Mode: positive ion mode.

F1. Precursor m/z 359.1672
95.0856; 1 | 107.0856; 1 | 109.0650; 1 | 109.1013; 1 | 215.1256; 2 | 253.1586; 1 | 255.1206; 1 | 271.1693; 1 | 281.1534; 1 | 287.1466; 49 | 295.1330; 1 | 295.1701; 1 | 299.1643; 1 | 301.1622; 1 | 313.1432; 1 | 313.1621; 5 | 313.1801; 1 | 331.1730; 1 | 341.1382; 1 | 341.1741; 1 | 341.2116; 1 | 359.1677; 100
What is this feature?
Ion C15H28NaO8+, likely [M+Na]+ of C15H28O8; structure open. Elutes at 15.3 min.
Candidates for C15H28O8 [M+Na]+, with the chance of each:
C=COCCOCCOCCOCCOCCOCCC(=O)O: 12%
not listed: 88%
Peak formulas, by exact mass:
287.1466 C12H24NaO6+ (loss of C3H4O2)
313.1621 C14H26NaO6+ (loss of CH2O2)
359.1677 C15H28NaO8+ precursor

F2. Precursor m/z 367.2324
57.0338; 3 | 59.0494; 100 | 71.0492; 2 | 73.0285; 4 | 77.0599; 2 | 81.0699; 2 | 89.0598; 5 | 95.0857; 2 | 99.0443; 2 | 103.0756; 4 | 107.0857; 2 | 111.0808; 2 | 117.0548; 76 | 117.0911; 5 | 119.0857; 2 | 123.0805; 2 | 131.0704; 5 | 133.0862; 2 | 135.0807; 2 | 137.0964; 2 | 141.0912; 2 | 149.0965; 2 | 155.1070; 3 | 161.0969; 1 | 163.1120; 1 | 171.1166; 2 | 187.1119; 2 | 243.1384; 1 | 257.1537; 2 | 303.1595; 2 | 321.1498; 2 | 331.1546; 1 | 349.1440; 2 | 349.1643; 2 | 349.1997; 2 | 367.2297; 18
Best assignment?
Tentative composition C17H35O8+. Elutes at 15.3 min.
Peak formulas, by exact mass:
59.0494 C3H7O+
89.0598 C4H9O2+
117.0548 C5H9O3+
117.0911 C6H13O2+
131.0704 C6H11O3+
367.2297 C17H35O8+ precursor

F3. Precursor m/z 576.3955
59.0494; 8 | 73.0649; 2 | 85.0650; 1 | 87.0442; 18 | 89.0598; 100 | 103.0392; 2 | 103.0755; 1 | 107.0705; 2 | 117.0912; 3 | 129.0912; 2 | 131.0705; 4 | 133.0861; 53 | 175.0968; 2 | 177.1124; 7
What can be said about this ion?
Ion C26H58NO12+, likely [M+NH4]+ of C26H54O12; structure open. Elutes at 15.4 min.
Candidates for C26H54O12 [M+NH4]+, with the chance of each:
COCCOCCOCCOCCOCCOCCOCCOCCOCCOCCOCCOC(C)C: 21%
CCCOCCOCCOCCOCCOCCOCCOCCOCCOCCOCCOCCOC: 9%
CCCOCCOCCOCCOCC(COCCOCCOCCOC)OCCOCCOCCOC: 4%
not listed: 66%
Peak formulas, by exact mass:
59.0494 C3H7O+
87.0442 C4H7O2+
89.0598 C4H9O2+
131.0705 C6H11O3+
133.0861 C6H13O3+
177.1124 C8H17O4+

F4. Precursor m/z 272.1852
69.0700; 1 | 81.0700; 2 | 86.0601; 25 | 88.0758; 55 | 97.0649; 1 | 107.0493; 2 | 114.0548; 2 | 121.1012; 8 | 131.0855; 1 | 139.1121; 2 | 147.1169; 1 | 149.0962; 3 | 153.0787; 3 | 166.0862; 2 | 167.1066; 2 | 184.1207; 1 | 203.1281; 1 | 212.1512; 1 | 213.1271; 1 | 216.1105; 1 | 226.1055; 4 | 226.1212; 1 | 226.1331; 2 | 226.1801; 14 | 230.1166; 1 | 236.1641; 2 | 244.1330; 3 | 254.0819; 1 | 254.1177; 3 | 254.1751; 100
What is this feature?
Ion C14H26NO4+, likely [M+H]+ of C14H25NO4; structure open. Elutes at 15.4 min.
Candidates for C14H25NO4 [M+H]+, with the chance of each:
O=C(O)CCCCCCCCC(=O)N1CCOCC1 (in silico): 16%
not listed: 84%
Peak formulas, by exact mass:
86.0601 C4H8NO+
88.0758 C4H10NO+
121.1012 C9H13+
226.1801 C13H24NO2+ (loss of CH2O2)
254.1751 C14H24NO3+ (loss of H2O)

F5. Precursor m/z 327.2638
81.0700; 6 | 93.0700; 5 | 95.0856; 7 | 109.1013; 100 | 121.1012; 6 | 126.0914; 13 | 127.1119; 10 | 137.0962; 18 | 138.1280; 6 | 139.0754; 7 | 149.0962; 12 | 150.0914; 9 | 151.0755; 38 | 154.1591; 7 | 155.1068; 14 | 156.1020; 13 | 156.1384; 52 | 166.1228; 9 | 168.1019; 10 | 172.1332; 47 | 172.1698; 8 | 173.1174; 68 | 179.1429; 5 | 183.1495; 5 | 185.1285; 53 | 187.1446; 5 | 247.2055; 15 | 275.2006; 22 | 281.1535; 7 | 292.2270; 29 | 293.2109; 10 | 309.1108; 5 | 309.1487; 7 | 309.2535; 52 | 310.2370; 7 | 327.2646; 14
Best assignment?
Ion C18H35N2O3+, likely [M+H]+ of C18H34N2O3; structure open. Elutes at 15.4 min.
Peak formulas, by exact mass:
81.0700 C6H9+
93.0700 C7H9+
95.0856 C7H11+
109.1013 C8H13+
121.1012 C9H13+
126.0914 C7H12NO+
127.1119 C8H15O+
137.0962 C9H13O+
138.1280 C9H16N+
139.0754 C8H11O2+
149.0962 C10H13O+
150.0914 C9H12NO+
151.0755 C9H11O2+
154.1591 C10H20N+
155.1068 C9H15O2+
156.1020 C8H14NO2+
156.1384 C9H18NO+
166.1228 C10H16NO+
168.1019 C9H14NO2+
172.1332 C9H18NO2+
172.1698 C10H22NO+
173.1174 C9H17O3+
179.1429 C12H19O+
183.1495 C10H19N2O+
185.1285 C9H17N2O2+
187.1446 C9H19N2O2+
247.2055 C17H27O+ (loss of CH8N2O2)
292.2270 C18H30NO2+ (loss of H2O + NH3)
309.2535 C18H33N2O2+ (loss of H2O)
310.2370 C18H32NO3+ (loss of NH3)
327.2646 C18H35N2O3+ precursor

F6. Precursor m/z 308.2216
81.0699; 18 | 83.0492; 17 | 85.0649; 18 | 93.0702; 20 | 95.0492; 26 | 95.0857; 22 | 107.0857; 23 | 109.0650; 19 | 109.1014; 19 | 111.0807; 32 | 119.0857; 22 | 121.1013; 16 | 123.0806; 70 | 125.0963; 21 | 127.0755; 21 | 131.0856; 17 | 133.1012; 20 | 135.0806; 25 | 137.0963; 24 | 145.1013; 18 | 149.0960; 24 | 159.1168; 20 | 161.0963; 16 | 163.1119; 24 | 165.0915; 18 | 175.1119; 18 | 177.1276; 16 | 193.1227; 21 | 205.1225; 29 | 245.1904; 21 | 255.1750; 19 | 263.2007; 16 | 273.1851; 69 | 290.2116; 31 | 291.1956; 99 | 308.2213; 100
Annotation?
The ion is C18H30NO3+. Elutes at 15.6 min.
Peak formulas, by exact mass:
81.0699 C6H9+
83.0492 C5H7O+
85.0649 C5H9O+
93.0702 C7H9+
95.0492 C6H7O+
95.0857 C7H11+
107.0857 C8H11+
109.0650 C7H9O+
109.1014 C8H13+
111.0807 C7H11O+
119.0857 C9H11+
121.1013 C9H13+
123.0806 C8H11O+
125.0963 C8H13O+
127.0755 C7H11O2+
131.0856 C10H11+
133.1012 C10H13+
135.0806 C9H11O+
137.0963 C9H13O+
145.1013 C11H13+
149.0960 C10H13O+
159.1168 C12H15+
161.0963 C11H13O+
163.1119 C11H15O+
165.0915 C10H13O2+
175.1119 C12H15O+
177.1276 C12H17O+
193.1227 C12H17O2+
205.1225 C13H17O2+
245.1904 C17H25O+ (loss of CH5NO2)
255.1750 C18H23O+ (loss of 2 H2O + NH3)
263.2007 C17H27O2+ (loss of CH3NO)
273.1851 C18H25O2+ (loss of H2O + NH3)
290.2116 C18H28NO2+ (loss of H2O)
291.1956 C18H27O3+ (loss of NH3)
308.2213 C18H30NO3+ precursor

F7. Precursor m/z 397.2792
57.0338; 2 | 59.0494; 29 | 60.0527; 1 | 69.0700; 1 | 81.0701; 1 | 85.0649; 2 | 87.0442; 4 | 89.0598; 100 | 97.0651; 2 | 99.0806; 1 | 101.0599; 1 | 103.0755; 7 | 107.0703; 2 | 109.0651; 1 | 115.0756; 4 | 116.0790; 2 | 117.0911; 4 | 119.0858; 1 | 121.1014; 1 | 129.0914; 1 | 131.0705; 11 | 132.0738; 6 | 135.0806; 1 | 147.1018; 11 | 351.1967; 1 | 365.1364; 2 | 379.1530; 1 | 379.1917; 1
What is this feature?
Ion C19H41O8+, likely [M+H]+ of C19H40O8; structure open. Class: Organooxygen compounds. Elutes at 15.6 min.
Peak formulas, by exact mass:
59.0494 C3H7O+
87.0442 C4H7O2+
89.0598 C4H9O2+
103.0755 C5H11O2+
115.0756 C6H11O2+
131.0705 C6H11O3+
147.1018 C7H15O3+

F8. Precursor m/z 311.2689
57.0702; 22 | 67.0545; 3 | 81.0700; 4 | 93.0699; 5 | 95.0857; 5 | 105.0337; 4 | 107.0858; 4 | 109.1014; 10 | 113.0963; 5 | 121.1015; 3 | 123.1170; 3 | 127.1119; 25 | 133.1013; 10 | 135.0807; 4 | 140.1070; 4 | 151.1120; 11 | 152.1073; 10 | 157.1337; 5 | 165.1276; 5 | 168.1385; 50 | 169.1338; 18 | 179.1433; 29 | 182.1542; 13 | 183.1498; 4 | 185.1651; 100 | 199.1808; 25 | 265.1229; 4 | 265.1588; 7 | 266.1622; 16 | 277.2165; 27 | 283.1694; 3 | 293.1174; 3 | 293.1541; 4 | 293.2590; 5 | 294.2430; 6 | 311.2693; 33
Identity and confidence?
The ion is C18H35N2O2+. Elutes at 15.6 min.
Peak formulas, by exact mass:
57.0702 C4H9+
93.0699 C7H9+
95.0857 C7H11+
105.0337 C7H5O+
107.0858 C8H11+
109.1014 C8H13+
113.0963 C7H13O+
127.1119 C8H15O+
133.1013 C10H13+
135.0807 C9H11O+
151.1120 C10H15O+
152.1073 C9H14NO+
157.1337 C8H17N2O+
165.1276 C11H17O+
168.1385 C10H18NO+
169.1338 C9H17N2O+
179.1433 C12H19O+
182.1542 C11H20NO+
185.1651 C10H21N2O+
199.1808 C11H23N2O+
293.2590 C18H33N2O+ (loss of H2O)
294.2430 C18H32NO2+ (loss of NH3)
311.2693 C18H35N2O2+ precursor

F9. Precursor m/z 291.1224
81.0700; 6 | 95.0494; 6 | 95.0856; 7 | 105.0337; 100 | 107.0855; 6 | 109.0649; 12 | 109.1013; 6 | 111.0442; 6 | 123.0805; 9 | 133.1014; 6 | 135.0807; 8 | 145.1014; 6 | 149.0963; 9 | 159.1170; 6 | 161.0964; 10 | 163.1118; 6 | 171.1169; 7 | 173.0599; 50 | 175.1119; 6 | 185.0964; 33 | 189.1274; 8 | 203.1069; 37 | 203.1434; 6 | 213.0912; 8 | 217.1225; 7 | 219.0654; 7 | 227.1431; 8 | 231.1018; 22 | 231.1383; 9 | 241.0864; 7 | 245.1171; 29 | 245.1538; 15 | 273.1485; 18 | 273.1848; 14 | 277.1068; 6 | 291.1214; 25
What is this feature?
Ion C16H19O5+, likely [M+H]+ of C16H18O5; structure open. Elutes at 15.7 min.
Peak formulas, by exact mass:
81.0700 C6H9+
95.0494 C6H7O+
95.0856 C7H11+
105.0337 C7H5O+
107.0855 C8H11+
109.0649 C7H9O+
109.1013 C8H13+
111.0442 C6H7O2+
123.0805 C8H11O+
133.1014 C10H13+
135.0807 C9H11O+
145.1014 C11H13+
149.0963 C10H13O+
159.1170 C12H15+
161.0964 C11H13O+
163.1118 C11H15O+
171.1169 C13H15+
173.0599 C11H9O2+
175.1119 C12H15O+
185.0964 C13H13O+
189.1274 C13H17O+
203.1069 C13H15O2+ (loss of C3H4O3)
203.1434 C14H19O+ (loss of C2O4)
213.0912 C14H13O2+ (loss of C2H6O3)
217.1225 C14H17O2+ (loss of C2H2O3)
219.0654 C12H11O4+ (loss of C4H8O)
231.1018 C14H15O3+ (loss of C2H4O2)
241.0864 C15H13O3+ (loss of CH6O2)
245.1171 C15H17O3+ (loss of CH2O2)
277.1068 C15H17O5+ (loss of CH2)
291.1214 C16H19O5+ precursor

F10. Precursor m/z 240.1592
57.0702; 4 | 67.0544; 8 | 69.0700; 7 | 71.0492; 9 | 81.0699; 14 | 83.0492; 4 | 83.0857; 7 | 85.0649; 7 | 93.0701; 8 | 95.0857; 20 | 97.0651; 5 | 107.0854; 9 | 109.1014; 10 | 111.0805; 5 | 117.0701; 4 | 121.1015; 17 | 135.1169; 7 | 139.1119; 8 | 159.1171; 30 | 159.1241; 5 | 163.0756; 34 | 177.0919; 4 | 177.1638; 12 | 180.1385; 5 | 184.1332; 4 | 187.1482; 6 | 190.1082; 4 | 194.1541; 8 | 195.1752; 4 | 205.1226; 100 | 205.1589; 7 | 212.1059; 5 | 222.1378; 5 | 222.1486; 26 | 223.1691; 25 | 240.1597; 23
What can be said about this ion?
The ion is C13H22NO3+. Elutes at 15.7 min.
Peak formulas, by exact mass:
57.0702 C4H9+
67.0544 C5H7+
69.0700 C5H9+
71.0492 C4H7O+
81.0699 C6H9+
83.0492 C5H7O+
83.0857 C6H11+
85.0649 C5H9O+
93.0701 C7H9+
95.0857 C7H11+
97.0651 C6H9O+
107.0854 C8H11+
109.1014 C8H13+
111.0805 C7H11O+
117.0701 C9H9+
121.1015 C9H13+
135.1169 C10H15+
139.1119 C9H15O+
159.1171 C12H15+ (loss of CH7NO3)
163.0756 C10H11O2+ (loss of C3H11NO)
177.0919 C11H13O2+ (loss of C2H9NO)
180.1385 C11H18NO+ (loss of C2H4O2)
184.1332 C10H18NO2+ (loss of C3H4O)
194.1541 C12H20NO+ (loss of CH2O2)
205.1226 C13H17O2+ (loss of H2O + NH3)
222.1486 C13H20NO2+ (loss of H2O)
240.1597 C13H22NO3+ precursor

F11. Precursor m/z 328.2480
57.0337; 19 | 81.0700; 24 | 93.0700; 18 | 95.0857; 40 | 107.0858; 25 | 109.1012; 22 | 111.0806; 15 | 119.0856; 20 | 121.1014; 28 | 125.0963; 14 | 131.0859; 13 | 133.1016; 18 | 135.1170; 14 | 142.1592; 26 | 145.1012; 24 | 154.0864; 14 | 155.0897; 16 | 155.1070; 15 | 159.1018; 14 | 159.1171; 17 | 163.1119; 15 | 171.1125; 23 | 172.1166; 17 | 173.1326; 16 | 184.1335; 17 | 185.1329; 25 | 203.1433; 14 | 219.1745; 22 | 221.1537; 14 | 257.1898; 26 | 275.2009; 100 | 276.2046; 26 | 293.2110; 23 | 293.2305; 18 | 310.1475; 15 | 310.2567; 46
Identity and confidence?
The ion is C18H34NO4+. Elutes at 15.7 min.
Peak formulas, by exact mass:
57.0337 C3H5O+
81.0700 C6H9+
93.0700 C7H9+
95.0857 C7H11+
107.0858 C8H11+
109.1012 C8H13+
111.0806 C7H11O+
119.0856 C9H11+
121.1014 C9H13+
125.0963 C8H13O+
131.0859 C10H11+
133.1016 C10H13+
135.1170 C10H15+
145.1012 C11H13+
154.0864 C8H12NO2+
155.1070 C9H15O2+
159.1018 C8H15O3+
159.1171 C12H15+
163.1119 C11H15O+
173.1326 C13H17+
184.1335 C10H18NO2+
219.1745 C15H23O+
257.1898 C18H25O+ (loss of H9NO3)
275.2009 C18H27O2+ (loss of 2 H2O + NH3)
293.2110 C18H29O3+ (loss of H2O + NH3)

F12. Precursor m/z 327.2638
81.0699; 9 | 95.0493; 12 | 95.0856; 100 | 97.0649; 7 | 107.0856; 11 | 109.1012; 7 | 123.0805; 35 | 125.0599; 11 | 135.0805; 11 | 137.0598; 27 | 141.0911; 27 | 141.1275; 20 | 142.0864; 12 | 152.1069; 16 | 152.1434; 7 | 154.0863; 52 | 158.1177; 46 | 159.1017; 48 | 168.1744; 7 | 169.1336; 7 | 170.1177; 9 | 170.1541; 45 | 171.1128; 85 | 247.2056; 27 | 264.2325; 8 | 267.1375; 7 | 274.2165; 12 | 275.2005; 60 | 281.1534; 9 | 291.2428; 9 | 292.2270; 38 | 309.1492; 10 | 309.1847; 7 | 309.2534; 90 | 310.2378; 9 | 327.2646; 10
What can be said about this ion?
Ion C18H35N2O3+, likely [M+H]+ of C18H34N2O3; structure open. Elutes at 15.8 min.
Peak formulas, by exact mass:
81.0699 C6H9+
95.0493 C6H7O+
95.0856 C7H11+
97.0649 C6H9O+
107.0856 C8H11+
109.1012 C8H13+
123.0805 C8H11O+
125.0599 C7H9O2+
135.0805 C9H11O+
137.0598 C8H9O2+
141.0911 C8H13O2+
141.1275 C9H17O+
142.0864 C7H12NO2+
152.1069 C9H14NO+
152.1434 C10H18N+
154.0863 C8H12NO2+
158.1177 C8H16NO2+
159.1017 C8H15O3+
168.1744 C11H22N+
169.1336 C9H17N2O+
170.1177 C9H16NO2+
170.1541 C10H20NO+
171.1128 C8H15N2O2+
247.2056 C17H27O+ (loss of CH8N2O2)
264.2325 C17H30NO+ (loss of CH5NO2)
274.2165 C18H28NO+ (loss of 2 H2O + NH3)
291.2428 C18H31N2O+ (loss of 2 H2O)
292.2270 C18H30NO2+ (loss of H2O + NH3)
309.2534 C18H33N2O2+ (loss of H2O)
310.2378 C18H32NO3+ (loss of NH3)
327.2646 C18H35N2O3+ precursor

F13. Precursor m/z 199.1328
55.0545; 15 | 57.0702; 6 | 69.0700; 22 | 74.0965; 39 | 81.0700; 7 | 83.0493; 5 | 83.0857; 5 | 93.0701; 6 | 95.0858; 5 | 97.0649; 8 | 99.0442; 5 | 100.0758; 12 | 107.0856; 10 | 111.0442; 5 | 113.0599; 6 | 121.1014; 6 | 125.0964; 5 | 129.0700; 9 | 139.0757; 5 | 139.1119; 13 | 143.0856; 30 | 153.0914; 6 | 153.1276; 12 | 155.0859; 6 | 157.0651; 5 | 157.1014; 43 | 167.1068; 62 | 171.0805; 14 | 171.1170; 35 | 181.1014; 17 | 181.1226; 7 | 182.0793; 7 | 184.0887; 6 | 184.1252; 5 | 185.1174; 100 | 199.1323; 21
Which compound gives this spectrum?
The ion is C11H19O3+. Elutes at 15.8 min.
Candidates, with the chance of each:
COC(=O)C(C)C1CCC(CC(C)O)O1 as [M+H-H2O]+: 14%
methyl 2-butan-2-yl-5-oxocyclopentane-1-carboxylate, CCC(C)C1CCC(=O)C1C(=O)OC as [M+H]+: 4%
not listed: 82%
Peak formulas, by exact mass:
55.0545 C4H7+
57.0702 C4H9+
69.0700 C5H9+
81.0700 C6H9+
83.0493 C5H7O+
83.0857 C6H11+
93.0701 C7H9+
95.0858 C7H11+
97.0649 C6H9O+
99.0442 C5H7O2+
107.0856 C8H11+ (loss of C3H8O3)
111.0442 C6H7O2+ (loss of C5H12O)
113.0599 C6H9O2+ (loss of C5H10O)
121.1014 C9H13+ (loss of C2H6O3)
125.0964 C8H13O+ (loss of C3H6O2)
129.0700 C10H9+ (loss of CH10O3)
139.0757 C8H11O2+ (loss of C3H8O)
139.1119 C9H15O+ (loss of C2H4O2)
153.0914 C9H13O2+ (loss of C2H6O)
153.1276 C10H17O+ (loss of CH2O2)
167.1068 C10H15O2+ (loss of CH4O)
181.1226 C11H17O2+ (loss of H2O)
185.1174 C10H17O3+ (loss of CH2)
199.1323 C11H19O3+ precursor

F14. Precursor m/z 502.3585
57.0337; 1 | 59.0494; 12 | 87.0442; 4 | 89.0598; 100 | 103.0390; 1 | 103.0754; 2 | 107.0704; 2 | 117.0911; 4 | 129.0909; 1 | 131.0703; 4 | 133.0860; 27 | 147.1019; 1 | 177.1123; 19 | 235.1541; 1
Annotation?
Ion C23H52NO10+, likely [M+NH4]+ of C23H48O10; structure open. Elutes at 15.8 min.
Candidates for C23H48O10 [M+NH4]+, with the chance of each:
CC(CO)OCC(C)OCC(C)OCC(C)OCC(C)OCCOCCOCCOCCO (in silico): 9%
CC(O)COC(C)COC(C)COC(C)COC(C)COCCOCCOCCOCCO (in silico): 8%
not listed: 83%
Peak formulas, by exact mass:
59.0494 C3H7O+
89.0598 C4H9O2+
117.0911 C6H13O2+
133.0860 C6H13O3+
177.1123 C8H17O4+

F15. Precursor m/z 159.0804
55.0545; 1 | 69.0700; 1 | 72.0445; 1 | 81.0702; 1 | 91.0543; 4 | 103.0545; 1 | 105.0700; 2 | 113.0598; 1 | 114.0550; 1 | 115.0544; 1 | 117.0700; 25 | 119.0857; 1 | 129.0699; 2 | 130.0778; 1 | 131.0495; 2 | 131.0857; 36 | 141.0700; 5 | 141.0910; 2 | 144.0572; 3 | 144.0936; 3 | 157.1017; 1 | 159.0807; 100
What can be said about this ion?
The ion is C11H11O+. Elutes at 15.9 min.
Peak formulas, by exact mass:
91.0543 C7H7+ (loss of C4H4O)
105.0700 C8H9+ (loss of C3H2O)
117.0700 C9H9+ (loss of C2H2O)
129.0699 C10H9+ (loss of CH2O)
131.0495 C9H7O+ (loss of C2H4)
131.0857 C10H11+ (loss of CO)
141.0700 C11H9+ (loss of H2O)
159.0807 C11H11O+ precursor

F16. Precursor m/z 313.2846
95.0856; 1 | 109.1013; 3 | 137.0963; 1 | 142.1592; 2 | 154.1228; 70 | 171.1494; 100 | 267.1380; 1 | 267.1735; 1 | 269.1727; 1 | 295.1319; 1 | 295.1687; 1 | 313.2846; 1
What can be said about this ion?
The ion is C18H37N2O2+. Elutes at 15.9 min.
Peak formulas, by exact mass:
154.1228 C9H16NO+
171.1494 C9H19N2O+
313.2846 C18H37N2O2+ precursor

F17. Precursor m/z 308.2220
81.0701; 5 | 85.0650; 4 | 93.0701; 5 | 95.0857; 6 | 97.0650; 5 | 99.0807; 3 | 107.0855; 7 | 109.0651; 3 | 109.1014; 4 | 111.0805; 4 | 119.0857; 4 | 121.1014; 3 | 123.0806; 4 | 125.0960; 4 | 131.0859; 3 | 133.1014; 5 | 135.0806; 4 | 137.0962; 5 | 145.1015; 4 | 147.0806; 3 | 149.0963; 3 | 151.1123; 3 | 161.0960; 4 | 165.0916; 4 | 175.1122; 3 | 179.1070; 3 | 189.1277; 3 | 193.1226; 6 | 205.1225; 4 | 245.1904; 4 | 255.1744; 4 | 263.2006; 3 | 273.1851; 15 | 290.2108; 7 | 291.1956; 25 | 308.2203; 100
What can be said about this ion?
Unassigned. Elutes at 15.9 min.

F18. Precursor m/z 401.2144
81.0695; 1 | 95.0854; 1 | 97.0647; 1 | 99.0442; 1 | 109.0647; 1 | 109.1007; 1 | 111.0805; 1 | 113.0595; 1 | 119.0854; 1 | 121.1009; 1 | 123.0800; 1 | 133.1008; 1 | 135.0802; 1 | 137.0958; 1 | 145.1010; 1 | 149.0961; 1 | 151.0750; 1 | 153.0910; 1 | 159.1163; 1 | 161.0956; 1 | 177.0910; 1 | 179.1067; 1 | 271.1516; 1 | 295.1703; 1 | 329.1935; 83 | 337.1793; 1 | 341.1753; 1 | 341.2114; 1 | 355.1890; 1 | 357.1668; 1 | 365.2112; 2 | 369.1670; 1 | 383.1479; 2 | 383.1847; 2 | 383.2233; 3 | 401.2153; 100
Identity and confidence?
The ion is C18H34NaO8+. Elutes at 15.9 min.
Candidates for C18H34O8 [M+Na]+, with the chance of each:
CCCCCCC(=O)OCCOCCOCCOCCOCCC(=O)O: 18%
C=CC(=O)OCCOCCOCCOCCOCCOCCOC(C)C: 5%
C=CC(=O)OCCOCCOCCOCCOCCOCCOCCC: 3%
not listed: 74%
Peak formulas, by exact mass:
329.1935 C15H30NaO6+ (loss of C3H4O2)
401.2153 C18H34NaO8+ precursor

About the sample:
Mass spectrometer: Q Exactive HF
Material: river surface water
Setting: river, Luxembourg monitoring
Method: LC-HRMS Q Exactive HF, positive mode
Extract: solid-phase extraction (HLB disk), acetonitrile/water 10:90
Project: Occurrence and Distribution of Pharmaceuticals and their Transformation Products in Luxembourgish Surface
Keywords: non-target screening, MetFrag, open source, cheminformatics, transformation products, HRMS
